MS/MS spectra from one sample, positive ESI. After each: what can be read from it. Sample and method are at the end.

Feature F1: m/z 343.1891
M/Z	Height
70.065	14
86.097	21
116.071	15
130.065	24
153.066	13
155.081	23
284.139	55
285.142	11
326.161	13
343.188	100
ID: Peaks explained: 284.139 C16H18N3O2+, 155.081 C7H11N2O2+, 130.065 C9H8N+, 86.097 C5H12N+. Ion C17H23N6O2+, likely [M+H]+ of C17H22N6O2; structure open. Estimated probability 0.91. Observed at 57 s.
Candidates for C17H22N6O2 [M+H]+, with the chance of each: 50% NC(N)=NCCCC1NC(=O)C(Cc2c[nH]c3ccccc23)NC1=O; 50% none of these

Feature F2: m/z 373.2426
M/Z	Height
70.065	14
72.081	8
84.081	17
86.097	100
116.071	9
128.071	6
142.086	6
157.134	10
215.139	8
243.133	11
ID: Ion C17H33N4O5+, likely [M+H]+ of C17H32N4O5; structure open. Estimated probability 0.94. Observed at 137 s.

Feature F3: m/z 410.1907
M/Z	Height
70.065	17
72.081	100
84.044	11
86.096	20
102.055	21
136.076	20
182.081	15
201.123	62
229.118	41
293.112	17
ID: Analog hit: Glu-Val-Phe | CC(C)C(NC(=O)C(N)CCC(=O)O)C(=O)NC(Cc1ccccc1)C(=O)O | [M+H]+ | delta +15.9949 | +O. Formula C19H27N3O7, [M+H]+. Treat the relationship as a lead only. Observed at 78 s.

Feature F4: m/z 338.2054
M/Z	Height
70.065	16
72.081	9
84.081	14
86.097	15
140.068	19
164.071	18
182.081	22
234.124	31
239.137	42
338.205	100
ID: Ion C15H29N3NaO4+, likely [M+Na]+ of C15H29N3O4; structure open. Estimated probability 0.91. Observed at 94 s.
Candidates for C15H29N3O4 [M+Na]+, with the chance of each: 23% CC(C)C(N)C(=O)NC(C(=O)NC(C(=O)O)C(C)C)C(C)C; 77% none of these

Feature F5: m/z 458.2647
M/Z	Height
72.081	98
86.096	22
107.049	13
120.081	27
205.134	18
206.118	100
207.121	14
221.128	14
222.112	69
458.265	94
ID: Ion C25H36N3O5+, likely [M+H]+ of C25H35N3O5; structure open. Estimated probability 0.98. Observed at 125 s.
Candidates for C25H35N3O5 [M+H]+, with the chance of each: 10% NCCCCN(CCCNC(=O)CCc1ccc(O)cc1)C(=O)CCc1ccc(O)c(O)c1 (in silico); 6% NCCCCN(CCCNC(=O)CCc1ccc(O)c(O)c1)C(=O)CCc1ccc(O)cc1 (in silico); 84% none of these

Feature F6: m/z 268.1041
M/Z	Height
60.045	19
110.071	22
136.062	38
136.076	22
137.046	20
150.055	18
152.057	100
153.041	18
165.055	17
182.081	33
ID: Ion C10H14N5O4+, likely [M+H]+ of C10H13N5O4; structure open. Estimated probability 1.00. Observed at 25 s.
Candidates for C10H13N5O4 [M+H]+, with the chance of each: 20% 2'-Deoxyguanosine, N=c1nc(O)c2ncn(C3CC(O)C(CO)O3)c2[nH]1; 8% Nc1nc(=O)c2ncn(C3OC(CO)CC3O)c2[nH]1; 6% O=c1[nH]c(NC2CC(O)C(CO)O2)nc2nc[nH]c12; 4% Oxetanocin G, N=c1nc(O)c2ncn(C3OC(CO)C3CO)c2[nH]1; 62% none of these

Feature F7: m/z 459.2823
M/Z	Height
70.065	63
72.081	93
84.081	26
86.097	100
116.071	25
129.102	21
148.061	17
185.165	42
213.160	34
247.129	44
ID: Ion C21H39N4O7+, likely [M+H]+ of C21H38N4O7; structure open. Likely class: Polypeptides. Estimated probability 0.96. Observed at 102 s.

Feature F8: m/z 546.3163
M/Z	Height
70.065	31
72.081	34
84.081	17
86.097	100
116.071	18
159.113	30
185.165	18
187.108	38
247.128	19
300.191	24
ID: Ion C24H44N5O9+, likely [M+H]+ of C24H43N5O9; structure open. Estimated probability 0.96. Observed at 116 s.

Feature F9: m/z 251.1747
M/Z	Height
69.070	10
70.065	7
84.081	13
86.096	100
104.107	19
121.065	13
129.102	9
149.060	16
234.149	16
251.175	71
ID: Ion C14H23N2O2+, likely [M+H]+ of C14H22N2O2; structure open. Estimated probability 0.72. Observed at 75 s.
Candidates for C14H22N2O2 [M+H]+, with the chance of each: 6% NCCCCCNC(=O)CCc1ccccc1O (in silico); 5% NCCCCCNC(=O)CCc1ccc(O)cc1 (in silico); 89% none of these

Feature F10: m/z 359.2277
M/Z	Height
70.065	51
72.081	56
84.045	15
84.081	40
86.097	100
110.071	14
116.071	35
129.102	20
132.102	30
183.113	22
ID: Fragment formulas: 86.097 C5H12N+, 72.081 C4H10N+. Ion C16H31N4O5+, likely [M+H]+ of C16H30N4O5; structure open. Estimated probability 0.92. Observed at 103 s.

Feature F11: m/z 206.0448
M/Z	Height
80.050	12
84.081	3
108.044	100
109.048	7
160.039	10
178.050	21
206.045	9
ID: Assigned ions: 178.050 C9H8NO3+, 160.039 C9H6NO2+, 108.044 C6H6NO+. Composition C10H8NO4+; not identified further. Estimated probability 0.99. Observed at 37 s.

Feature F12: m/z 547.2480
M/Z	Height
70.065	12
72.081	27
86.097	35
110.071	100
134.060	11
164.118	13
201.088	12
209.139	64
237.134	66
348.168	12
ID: Ion C25H35N6O8+, likely [M+H]+ of C25H34N6O8; structure open. Estimated probability 0.94. Observed at 48 s.
Candidates for C25H34N6O8 [M+H]+, with the chance of each: 22% CC(C)C(NC(=O)C(N)Cc1cnc[nH]1)C(=O)NC(CCC(=O)O)C(=O)NC(Cc1ccc(O)cc1)C(=O)O (in silico); 78% none of these

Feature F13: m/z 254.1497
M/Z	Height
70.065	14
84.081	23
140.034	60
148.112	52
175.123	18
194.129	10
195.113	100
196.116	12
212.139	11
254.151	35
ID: Ion formula probably C12H20N3O3+. Estimated probability 0.72. Observed at 41 s.

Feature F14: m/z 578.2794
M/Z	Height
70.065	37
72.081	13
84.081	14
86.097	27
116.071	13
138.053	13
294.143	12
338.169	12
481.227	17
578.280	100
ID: Ion C25H41N5NaO9+, likely [M+Na]+ of C25H41N5O9; structure open. Estimated probability 0.91. Observed at 131 s.

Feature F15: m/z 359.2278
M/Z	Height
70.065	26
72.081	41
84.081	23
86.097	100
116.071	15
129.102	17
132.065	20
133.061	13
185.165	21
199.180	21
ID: Ion C16H31N4O5+, likely [M+H]+ of C16H30N4O5; structure open. Estimated probability 0.96. Observed at 51 s.

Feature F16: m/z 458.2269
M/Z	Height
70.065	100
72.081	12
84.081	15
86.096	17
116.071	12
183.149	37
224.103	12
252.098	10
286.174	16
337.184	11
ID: Ion C19H32N5O8+, likely [M+H]+ of C19H31N5O8; structure open. Estimated probability 0.99. Observed at 75 s.

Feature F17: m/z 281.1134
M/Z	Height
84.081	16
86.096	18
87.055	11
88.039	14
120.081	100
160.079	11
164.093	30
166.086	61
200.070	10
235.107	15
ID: C13H16N2O5, [M+H]+: Asp-Phe or an isomer (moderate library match). C(=O)(O)CC(N)C(=O)NC(Cc1ccccc1)C(=O)O. Observed at 63 s.

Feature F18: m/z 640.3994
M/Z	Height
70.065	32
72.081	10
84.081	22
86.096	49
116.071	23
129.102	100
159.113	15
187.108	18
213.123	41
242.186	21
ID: Composition C30H54N7O8+; not identified further. Likely class: Polypeptides. Estimated probability 0.99. Observed at 115 s.

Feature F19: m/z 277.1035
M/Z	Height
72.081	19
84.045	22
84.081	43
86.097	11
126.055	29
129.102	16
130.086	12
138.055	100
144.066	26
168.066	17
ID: Main product ions: 144.066 C6H10NO3+, 138.055 C7H8NO2+, 126.055 C6H8NO2+, 84.081 C5H10N+. Ion C10H17N2O7+, likely [M+H]+ of C10H16N2O7; structure open. Estimated probability 0.97. Observed at 21 s.
Candidates for C10H16N2O7 [M+H]+, with the chance of each: 10% .gamma.-Glutamyl-L-glutamic Acid, NC(CCC(=O)NC(CCC(=O)O)C(=O)O)C(=O)O; 3% Glu-glu, NC(CCC(=O)O)C(=O)NC(CCC(=O)O)C(=O)O; 87% none of these

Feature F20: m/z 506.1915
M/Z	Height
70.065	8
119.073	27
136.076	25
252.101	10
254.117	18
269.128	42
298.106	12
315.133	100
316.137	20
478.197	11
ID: Ion C27H28N3O7+, likely [M+H]+ of C27H27N3O7; structure open. Estimated probability 0.98. Observed at 118 s.
Candidates for C27H27N3O7 [M+H]+, with the chance of each: 14% NC1Cc2ccc(O)c(c2)Oc2ccc(cc2)CC(C(=O)O)NC(=O)C(Cc2ccc(O)cc2)NC1=O (in silico); 3% NC1Cc2ccc(cc2)Oc2cc(ccc2O)CC(C(=O)O)N=C(O)C(Cc2ccc(O)cc2)N=C1O (in silico); 83% none of these

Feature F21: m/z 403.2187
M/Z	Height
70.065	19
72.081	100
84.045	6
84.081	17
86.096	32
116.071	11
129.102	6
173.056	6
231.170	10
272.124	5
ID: Ion C17H31N4O7+, likely [M+H]+ of C17H30N4O7; structure open. Estimated probability 0.96. Observed at 112 s.

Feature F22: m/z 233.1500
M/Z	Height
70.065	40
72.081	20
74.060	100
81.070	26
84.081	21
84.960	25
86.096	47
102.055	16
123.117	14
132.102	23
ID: Fragment formulas: 132.102 C6H14NO2+, 86.096 C5H12N+, 84.081 C5H10N+, 81.070 C6H9+, 74.060 C3H8NO+, 70.065 C4H8N+. Ion C10H21N2O4+, likely [M+H]+ of C10H20N2O4; structure open. Likely class: Carboxylic acids and derivatives. Estimated probability 0.99. Observed at 80 s.
Candidates for C10H20N2O4 [M+H]+, with the chance of each: 7% Threonylleucine, CC(C)CC(NC(=O)C(N)C(C)O)C(=O)O; 6% Thr-Ile, CCC(C)C(NC(=O)C(N)C(C)O)C(=O)O; 87% none of these

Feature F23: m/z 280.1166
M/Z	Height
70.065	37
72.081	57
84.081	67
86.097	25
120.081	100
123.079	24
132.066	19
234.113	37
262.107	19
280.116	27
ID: Composition C14H18NO5+; not identified further. Estimated probability 0.99. Observed at 32 s.

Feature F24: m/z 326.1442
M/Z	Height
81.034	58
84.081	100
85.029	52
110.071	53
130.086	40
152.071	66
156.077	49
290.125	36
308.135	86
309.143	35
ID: Assigned ions: 308.135 C12H22NO8+, 152.071 C8H10NO2+, 84.081 C5H10N+, 81.034 C5H5O+. Ion C12H24NO9+, likely [M+H]+ of C12H23NO9; structure open. Estimated probability 0.93. Observed at 19 s.

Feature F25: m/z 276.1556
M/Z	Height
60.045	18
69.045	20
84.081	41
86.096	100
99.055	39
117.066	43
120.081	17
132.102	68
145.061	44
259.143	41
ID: Fragment formulas: 145.061 C5H9N2O3+, 132.102 C6H14NO2+, 86.096 C5H12N+. Ion C11H22N3O5+, likely [M+H]+ of C11H21N3O5; structure open. Estimated probability 0.98. Observed at 37 s.
Candidates for C11H21N3O5 [M+H]+, with the chance of each: 41% Gly-Ser-Leu, CC(C)CC(NC(=O)C(CO)NC(=O)CN)C(=O)O; 6% Gly-Ser-Ile, CCC(C)C(NC(=O)C(CO)NC(=O)CN)C(=O)O; 53% none of these

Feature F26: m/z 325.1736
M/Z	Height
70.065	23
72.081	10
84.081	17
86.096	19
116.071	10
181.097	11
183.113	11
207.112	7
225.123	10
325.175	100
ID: Composition C16H25N2O5+; not identified further. Estimated probability 0.98. Observed at 116 s.

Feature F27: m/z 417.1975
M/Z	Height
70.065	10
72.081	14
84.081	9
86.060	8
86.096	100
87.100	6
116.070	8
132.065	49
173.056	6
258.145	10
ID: Fragments: 258.145 C11H20N3O4+, 132.065 C5H10NO3+, 86.096 C5H12N+, 84.081 C5H10N+, 72.081 C4H10N+, 70.065 C4H8N+. Ion C17H29N4O8+, likely [M+H]+ of C17H28N4O8; structure open. Estimated probability 0.97. Observed at 61 s.
Candidates for C17H28N4O8 [M+H]+, with the chance of each: 15% CCC(C)C(NC(=O)C(CC(=O)O)NC(=O)CN)C(=O)N1CC(O)CC1C(=O)O (in silico); 4% CC(C)CC(NC(=O)C(CC(=O)O)NC(=O)CN)C(=O)N1CC(O)CC1C(=O)O (in silico); 81% none of these

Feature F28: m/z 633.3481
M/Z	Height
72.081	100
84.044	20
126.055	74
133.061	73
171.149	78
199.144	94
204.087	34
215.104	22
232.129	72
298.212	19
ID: Ion C27H49N6O11+, likely [M+H]+ of C27H48N6O11; structure open. Likely class: Saccharolipids. Estimated probability 0.99. Observed at 42 s.
Candidates for C27H48N6O11 [M+H]+, with the chance of each: 19% CC(=O)NC1C(NC(=O)CC(NC(=O)C(NC(=O)C(NC(=O)C(N)C(C)C)C(C)C)C(C)C)C(=O)O)OC(CO)C(O)C1O (in silico); 81% none of these

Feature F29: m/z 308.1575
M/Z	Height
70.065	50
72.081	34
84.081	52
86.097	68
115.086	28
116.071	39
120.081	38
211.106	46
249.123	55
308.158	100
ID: Assigned ions: 249.123 C13H17N2O3+, 86.097 C5H12N+, 84.081 C5H10N+. Ion C13H23N3NaO4+, likely [M+Na]+ of C13H23N3O4; structure open. Estimated probability 0.91. Observed at 89 s.

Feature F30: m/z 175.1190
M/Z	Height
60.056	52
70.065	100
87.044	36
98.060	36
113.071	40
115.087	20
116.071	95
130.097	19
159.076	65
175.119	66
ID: Fragment formulas: 116.071 C5H10NO2+, 113.071 C5H9N2O+, 70.065 C4H8N+. Composition C6H15N4O2+; not identified further. Possibly formed in the source. Estimated probability 1.00. Observed at 15 s.

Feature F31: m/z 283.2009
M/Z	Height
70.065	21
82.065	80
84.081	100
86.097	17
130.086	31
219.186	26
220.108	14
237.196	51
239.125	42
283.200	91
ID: Composition C15H27N2O3+; not identified further. Estimated probability 0.99. Observed at 129 s.

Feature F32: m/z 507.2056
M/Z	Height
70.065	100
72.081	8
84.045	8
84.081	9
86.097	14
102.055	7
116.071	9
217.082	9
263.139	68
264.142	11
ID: Assigned ions: 263.139 C14H19N2O3+, 70.065 C4H8N+. Ion C23H31N4O9+, likely [M+H]+ of C23H30N4O9; structure open. Estimated probability 0.99. Observed at 122 s.
Candidates for C23H30N4O9 [M+H]+, with the chance of each: 19% NC(CC(=O)O)C(=O)NC(CCC(=O)O)C(=O)N1CCCC1C(=O)NC(Cc1ccccc1)C(=O)O (in silico); 3% NC(CCC(=O)O)C(=O)NC(CC(=O)O)C(=O)N1CCCC1C(=O)NC(Cc1ccccc1)C(=O)O (in silico); 78% none of these

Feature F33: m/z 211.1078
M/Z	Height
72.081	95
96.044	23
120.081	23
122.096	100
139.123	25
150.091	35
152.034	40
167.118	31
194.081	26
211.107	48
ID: Ion C10H15N2O3+, likely [M+H]+ of C10H14N2O3; structure open. Estimated probability 0.90. Observed at 73 s.
Candidates for C10H14N2O3 [M+H]+, with the chance of each: 12% NCCCCn1c(C=O)ccc1C(=O)O (in silico); 88% none of these

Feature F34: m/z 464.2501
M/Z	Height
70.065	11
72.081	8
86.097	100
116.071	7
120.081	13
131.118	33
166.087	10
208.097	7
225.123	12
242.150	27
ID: Fragment formulas: 242.150 C11H20N3O3+, 131.118 C6H15N2O+, 120.081 C8H10N+, 86.097 C5H12N+. Ion C22H34N5O6+, likely [M+H]+ of C22H33N5O6; structure open. Likely class: Polypeptides. Estimated probability 0.99. Observed at 131 s.
Candidates for C22H33N5O6 [M+H]+, with the chance of each: 13% CC(C)CC(N)C(=O)NC(CCC(N)=O)C(=O)NCC(=O)NC(Cc1ccccc1)C(=O)O (in silico); 4% CCC(C)C(N)C(=O)NC(CCC(N)=O)C(=O)NCC(=O)NC(Cc1ccccc1)C(=O)O (in silico); 83% none of these

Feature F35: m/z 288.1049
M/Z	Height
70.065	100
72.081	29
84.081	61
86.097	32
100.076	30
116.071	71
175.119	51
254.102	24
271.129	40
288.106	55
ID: Ion C10H19NNaO7+, likely [M+Na]+ of C10H19NO7; structure open. This ion alone may not settle the call. Estimated probability 0.91. Observed at 21 s.

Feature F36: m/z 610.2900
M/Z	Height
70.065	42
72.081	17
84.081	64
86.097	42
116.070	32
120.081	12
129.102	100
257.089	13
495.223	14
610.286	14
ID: Peaks explained: 129.102 C6H13N2O+, 84.081 C5H10N+, 70.065 C4H8N+. Ion C31H40N5O8+, likely [M+H]+ of C31H39N5O8; structure open. Estimated probability 0.96. Observed at 140 s.

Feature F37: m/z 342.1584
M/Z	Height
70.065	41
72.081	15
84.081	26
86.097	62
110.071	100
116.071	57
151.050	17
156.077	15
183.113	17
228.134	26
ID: Composition C17H20N5O3+; not identified further. Estimated probability 0.99. Observed at 38 s.

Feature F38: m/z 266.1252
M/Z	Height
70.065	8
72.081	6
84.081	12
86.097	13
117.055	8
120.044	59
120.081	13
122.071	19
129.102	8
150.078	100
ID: Ion C11H16N5O3+, likely [M+H]+ of C11H15N5O3; structure open. Likely class: Purine nucleosides. Estimated probability 0.96. Observed at 31 s.

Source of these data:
Species: Mus musculus
MS platform: Q Exactive
Study design: Untargeted metabolomics of mice exposed to sleep disruption.
Preparation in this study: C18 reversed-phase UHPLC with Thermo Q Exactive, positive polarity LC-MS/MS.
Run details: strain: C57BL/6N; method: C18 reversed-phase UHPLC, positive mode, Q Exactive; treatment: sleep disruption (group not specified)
Study: ONR MouseStudy
